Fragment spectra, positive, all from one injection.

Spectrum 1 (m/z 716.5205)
95.096: 91; 97.102: 125 C7H13+; 109.101: 127 C8H13+; 111.117: 91 C8H15+; 123.115: 155; 135.110: 98; 138.126: 93; 153.125: 111; 219.210: 96 C16H27+; 237.234: 98; 263.204: 96 C17H27O2+; 265.251: 249 C18H33O+; 280.261: 146 C18H34NO+; 282.274: 106; 311.256: 196 C19H35O3+; 317.203: 103; 339.292: 103; 339.346: 96; 415.204: 125; 550.487: 120 C34H64NO4+; 575.505: 999 C37H67O4+; 576.508: 505 C33H71NO4P+; 577.332: 95; 577.507: 136; 599.716: 96; 603.822: 95; 670.467: 98; 673.424: 96
Result: phosphatidylethanolamine; PE 34:2; C39H74NO8P; [M+H]+. Eluted at 2.4 min.

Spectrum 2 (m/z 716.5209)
95.087: 57 C7H11+; 109.101: 90 C8H13+; 112.077: 64 C6H10NO+; 121.118: 67; 123.114: 86; 128.119: 56; 142.947: 56; 164.007: 94; 181.167: 56; 219.206: 56; 237.217: 82; 265.248: 178; 266.256: 58; 280.262: 107 C18H34NO+; 281.266: 66; 308.294: 86 C20H38NO+; 311.259: 76 C19H35O3+; 312.257: 77; 330.149: 56; 401.176: 79; 436.114: 63; 482.286: 61 C22H45NO8P+; 572.472: 79; 575.501: 999 C37H67O4+; 575.598: 69; 576.506: 467; 577.511: 176; 714.491: 66
Result: Lipid: PE 34:2 (C39H74NO8P, [M+H]+). Sum composition; the individual chains are not resolved. Eluted at 2.5 min.

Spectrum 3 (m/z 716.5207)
109.115: 55; 120.963: 53; 135.115: 89 C10H15+; 164.008: 81; 181.159: 89 C12H21O+; 195.169: 64; 219.207: 90; 237.216: 64; 264.104: 61 C17H14NO2+; 265.250: 103 C18H33O+; 266.253: 90; 311.260: 88 C19H35O3+; 339.289: 96 C21H39O3+; 375.113: 58; 381.198: 56; 387.204: 56; 438.891: 59; 504.534: 55; 550.582: 75; 571.453: 54; 573.485: 57; 575.056: 60; 575.501: 999 C37H67O4+; 576.508: 381 C33H71NO4P+; 577.501: 56; 578.517: 60 C36H68NO4+; 670.348: 57; 670.450: 60
Result: [M+H]+ of PE 34:2, C39H74NO8P (rule-based lipid annotation). Eluted at 2.5 min.

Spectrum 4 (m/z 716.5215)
111.115: 49; 121.100: 71 C9H13+; 123.114: 43; 137.134: 43 C10H17+; 163.147: 49 C12H19+; 237.221: 84 C16H29O+; 265.253: 54 C18H33O+; 280.261: 60 C18H34NO+; 311.259: 69 C19H35O3+; 339.292: 42 C21H39O3+; 575.503: 999 C37H67O4+; 576.505: 389; 577.508: 101
Result: [M+H]+ of PE 34:2, C39H74NO8P (rule-based lipid annotation). Sum composition; the individual chains are not resolved. Eluted at 2.7 min.

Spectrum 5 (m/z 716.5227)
95.083: 48; 109.101: 58 C8H13+; 111.116: 49 C8H15+; 121.102: 46 C9H13+; 137.131: 48 C10H17+; 163.148: 40 C12H19+; 237.221: 116 C16H29O+; 247.246: 45; 265.250: 88 C18H33O+; 280.262: 60 C18H34NO+; 308.295: 41 C20H38NO+; 311.258: 57 C19H35O3+; 339.287: 61 C21H39O3+; 575.502: 999 C37H67O4+; 576.505: 511; 577.505: 51
Result: [M+H]+ of PE 34:2, C39H74NO8P (rule-based lipid annotation). Eluted at 2.7 min.

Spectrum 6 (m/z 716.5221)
95.081: 49; 96.090: 50; 109.098: 58; 121.100: 115 C9H13+; 124.014: 51 C2H7NO3P+; 135.114: 121; 137.131: 48 C10H17+; 146.010: 48 C4H4NO5+; 149.135: 70; 163.145: 147; 165.024: 55; 169.159: 52 C11H21O+; 172.093: 54; 177.064: 54; 195.005: 52 C5H8O6P+; 265.255: 110 C18H33O+; 280.259: 57; 281.263: 76; 301.255: 54 C21H33O+; 308.289: 53; 311.255: 73 C19H35O3+; 339.291: 65 C21H39O3+; 359.789: 49; 575.501: 999 C37H67O4+; 576.372: 65 C29H55NO8P+; 576.505: 441; 577.514: 129; 670.439: 58
Result: Lipid: PE 34:2 (C39H74NO8P, [M+H]+). Eluted at 3.3 min.

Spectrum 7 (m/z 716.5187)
94.072: 84; 111.115: 68 C8H15+; 121.098: 101; 135.116: 141 C10H15+; 162.912: 78; 177.165: 66 C13H21+; 229.063: 67; 237.221: 139 C16H29O+; 255.114: 66; 265.288: 65 C19H37+; 280.261: 85 C18H34NO+; 284.812: 89; 308.223: 67 C18H30NO3+; 311.257: 92 C19H35O3+; 339.200: 78; 463.214: 65; 499.311: 66; 519.286: 66; 543.441: 73; 565.585: 69; 574.212: 68; 574.796: 76; 575.227: 83; 575.502: 999 C37H67O4+; 575.555: 99; 576.507: 295; 577.512: 104; 670.452: 76
Result: Fragments are those of a phosphatidylethanolamine. Mass fits PE 34:2, C39H74NO8P, as [M+H]+. Eluted at 6.6 min.

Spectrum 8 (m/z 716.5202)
93.066: 75; 107.084: 149 C8H11+; 109.102: 62 C8H13+; 111.113: 65; 121.097: 72; 149.127: 99; 151.147: 102 C11H19+; 155.010: 73 C3H8O5P+; 163.146: 69; 219.204: 133; 235.919: 70; 237.224: 78 C16H29O+; 265.252: 61 C18H33O+; 280.262: 198 C18H34NO+; 282.812: 62; 284.804: 96; 299.257: 80 C18H35O3+; 301.139: 165 C11H26O7P+; 310.299: 62; 339.156: 69; 343.223: 86; 394.962: 67; 429.090: 65; 571.192: 78; 575.502: 999 C37H67O4+; 576.407: 78 C30H59NO7P+; 576.506: 486; 577.519: 93 C37H69O4+
Result: Level 3: PE 34:2 | C39H74NO8P | [M+H]+. Eluted at 6.6 min.

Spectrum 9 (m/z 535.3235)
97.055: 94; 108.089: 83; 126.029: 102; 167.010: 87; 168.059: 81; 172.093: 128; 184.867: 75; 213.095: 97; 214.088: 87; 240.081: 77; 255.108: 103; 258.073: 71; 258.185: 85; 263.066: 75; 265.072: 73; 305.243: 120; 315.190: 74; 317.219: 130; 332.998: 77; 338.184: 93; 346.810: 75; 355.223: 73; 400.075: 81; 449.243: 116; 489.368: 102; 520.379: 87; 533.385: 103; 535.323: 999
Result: Unassigned. Eluted at 14.8 min.

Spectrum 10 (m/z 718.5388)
95.085: 127 C7H11+; 104.991: 89; 107.083: 107; 135.117: 118 C10H15+; 148.980: 104; 151.149: 168 C11H19+; 158.085: 105; 164.933: 91; 172.095: 80 C8H14NO3+; 179.174: 80; 209.051: 105; 239.229: 82; 293.012: 91; 327.143: 94; 330.074: 82; 346.786: 94; 353.267: 99 C21H37O4+; 355.126: 88; 375.211: 85; 394.797: 86; 431.024: 83; 485.835: 82; 577.521: 999 C37H69O4+; 578.525: 329; 579.528: 118; 607.125: 111; 623.296: 80; 663.773: 94
Result: phosphatidylethanolamine; PE 34:1; C39H76NO8P; [M+H]+. Only the total of carbons and double bonds is known. Eluted at 18.4 min.

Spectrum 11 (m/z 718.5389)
88.090: 41; 95.085: 41 C7H11+; 121.098: 92; 149.131: 48 C11H17+; 162.938: 45; 165.163: 49 C12H21+; 179.118: 48; 195.001: 86; 219.220: 45; 236.968: 52; 238.218: 41 C15H28NO+; 239.234: 102; 241.242: 46; 247.241: 59 C18H31+; 265.251: 50 C18H33O+; 282.279: 79 C18H36NO+; 283.268: 43; 339.289: 58 C21H39O3+; 545.446: 41; 576.589: 47; 577.520: 999 C37H69O4+; 578.523: 402; 579.523: 75; 580.525: 50
Result: [M+H]+ of PE 34:1, C39H76NO8P (rule-based lipid annotation). Eluted at 18.6 min.

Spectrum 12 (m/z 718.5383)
95.084: 143 C7H11+; 97.110: 61; 109.100: 86 C8H13+; 111.115: 95 C8H15+; 123.117: 85 C9H15+; 135.115: 50; 149.131: 59 C11H17+; 165.159: 53; 184.913: 57; 221.224: 89; 265.252: 90 C18H33O+; 282.279: 72 C18H36NO+; 283.284: 73; 308.296: 50 C20H38NO+; 312.324: 52 C20H42NO+; 313.269: 73; 329.176: 55; 339.285: 62; 353.170: 72; 361.122: 57; 362.158: 63; 372.904: 53; 575.453: 52; 576.808: 54; 577.518: 999 C37H69O4+; 578.521: 637; 579.526: 207; 580.526: 53
Result: phosphatidylethanolamine; PE 34:1; C39H76NO8P; [M+H]+. Eluted at 18.6 min.

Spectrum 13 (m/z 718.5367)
97.098: 57; 109.100: 100 C8H13+; 135.117: 61 C10H15+; 149.134: 101 C11H17+; 157.161: 68; 159.031: 57 C6H7O5+; 165.160: 59; 177.163: 71 C13H21+; 183.168: 63; 183.944: 58; 184.881: 58; 195.003: 74 C5H8O6P+; 239.234: 156; 265.252: 131 C18H33O+; 308.291: 75; 313.286: 70 C23H37+; 333.862: 59; 339.282: 89; 340.297: 57; 378.821: 67; 383.098: 70; 447.933: 67; 496.907: 62; 577.516: 999 C37H69O4+; 578.519: 633; 578.661: 80; 579.525: 91; 580.527: 78
Result: Fragments are those of a phosphatidylethanolamine. Mass fits PE 34:1, C39H76NO8P, as [M+H]+. Eluted at 19.1 min.

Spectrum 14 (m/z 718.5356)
95.083: 60; 97.101: 61 C7H13+; 109.878: 74; 113.094: 53; 123.118: 116 C9H15+; 137.139: 63; 163.143: 54; 172.096: 122 C8H14NO3+; 184.883: 59; 223.104: 66; 239.236: 71 C16H31O+; 240.241: 71; 253.964: 77; 265.251: 70 C18H33O+; 271.898: 55; 282.284: 102; 307.135: 68; 411.995: 53; 417.943: 63; 446.870: 59; 482.322: 64 C23H49NO7P+; 508.575: 59; 552.516: 61 C38H66NO+; 575.672: 62; 577.518: 999 C37H69O4+; 578.515: 300 C36H68NO4+; 579.523: 142; 649.306: 54
Result: Lipid: PE 34:1 (C39H76NO8P, [M+H]+). Only the total of carbons and double bonds is known. Eluted at 19.2 min.

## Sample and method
Instrument: maXis
Study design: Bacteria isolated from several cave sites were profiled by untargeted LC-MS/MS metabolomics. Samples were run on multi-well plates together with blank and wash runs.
Run details: run type: blank
Dataset: Cave Bacteria Metabolic Profiling
Keywords: Cave Bacteria
